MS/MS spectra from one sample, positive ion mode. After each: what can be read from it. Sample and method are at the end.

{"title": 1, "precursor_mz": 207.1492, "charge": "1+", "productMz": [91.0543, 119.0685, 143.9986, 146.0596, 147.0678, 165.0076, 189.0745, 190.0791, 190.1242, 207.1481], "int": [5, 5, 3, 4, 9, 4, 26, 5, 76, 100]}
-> C12H19N2O+; most likely C12H18N2O as [M+H]+. No structure assigned. Estimated probability 0.95. Elutes at 64 s.
Peak assignments: 207.1481: C12H19N2O+ (precursor) | 190.1242: C12H16NO+ (loss of NH3) | 91.0543: C7H7+

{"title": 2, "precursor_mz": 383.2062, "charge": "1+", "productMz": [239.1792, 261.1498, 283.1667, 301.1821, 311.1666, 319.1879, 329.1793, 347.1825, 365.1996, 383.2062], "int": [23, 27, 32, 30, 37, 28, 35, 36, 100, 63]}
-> C20H31O7+; most likely C20H30O7 as [M+H]+. No structure assigned. Estimated probability 0.96. Elutes at 151 s.
Peak assignments: 383.2062: C20H31O7+ (precursor) | 365.1996: C20H29O6+ (loss of H2O) | 311.1666: C20H23O3+ (loss of H8O4) | 301.1821: C19H25O3+ (loss of CH6O4) | 261.1498: C16H21O3+ | 239.1792: C18H23+

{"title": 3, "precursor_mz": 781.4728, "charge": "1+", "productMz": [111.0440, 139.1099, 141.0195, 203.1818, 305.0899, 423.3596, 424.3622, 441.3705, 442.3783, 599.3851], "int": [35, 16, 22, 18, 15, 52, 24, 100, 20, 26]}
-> Ion formula C42H69O13+; adduct and structure open. Estimated probability 0.92. Elutes at 277 s.
Peak assignments: 599.3851: C32H55O10+ | 441.3705: C30H49O2+ | 305.0899: C12H17O9+ | 141.0195: C6H5O4+ | 111.0440: C6H7O2+

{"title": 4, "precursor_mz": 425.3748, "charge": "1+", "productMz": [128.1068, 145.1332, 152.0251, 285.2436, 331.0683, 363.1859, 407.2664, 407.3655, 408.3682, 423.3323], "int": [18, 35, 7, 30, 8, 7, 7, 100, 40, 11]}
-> Ion formula C25H49N2O3+; adduct and structure open. Estimated probability 0.93. Elutes at 330 s.
Peak assignments: 407.3655: C25H47N2O2+ (loss of H2O) | 285.2436: C17H33O3+ | 145.1332: C7H17N2O+ | 128.1068: C7H14NO+

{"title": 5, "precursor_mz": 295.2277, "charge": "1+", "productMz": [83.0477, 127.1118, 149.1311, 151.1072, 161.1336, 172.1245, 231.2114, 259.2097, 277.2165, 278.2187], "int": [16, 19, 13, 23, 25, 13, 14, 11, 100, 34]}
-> Ion formula C18H31O3+; adduct and structure open. Estimated probability 1.00. Elutes at 363 s.
Peak assignments: 277.2165: C18H29O2+ (loss of H2O) | 231.2114: C17H27+ (loss of CH2O2 + H2O) | 161.1336: C12H17+ | 127.1118: C8H15O+

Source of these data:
Organism or sample type: Homo sapiens
Acquired on: impact
Method: C18 reverse phase, ESI positive, Maxis Impact HD
Clinical group: healthy
Material: feces
Time: day 6
Extract: ethanol-water (9:1)
Data set: Malawi Legume Study
Accession: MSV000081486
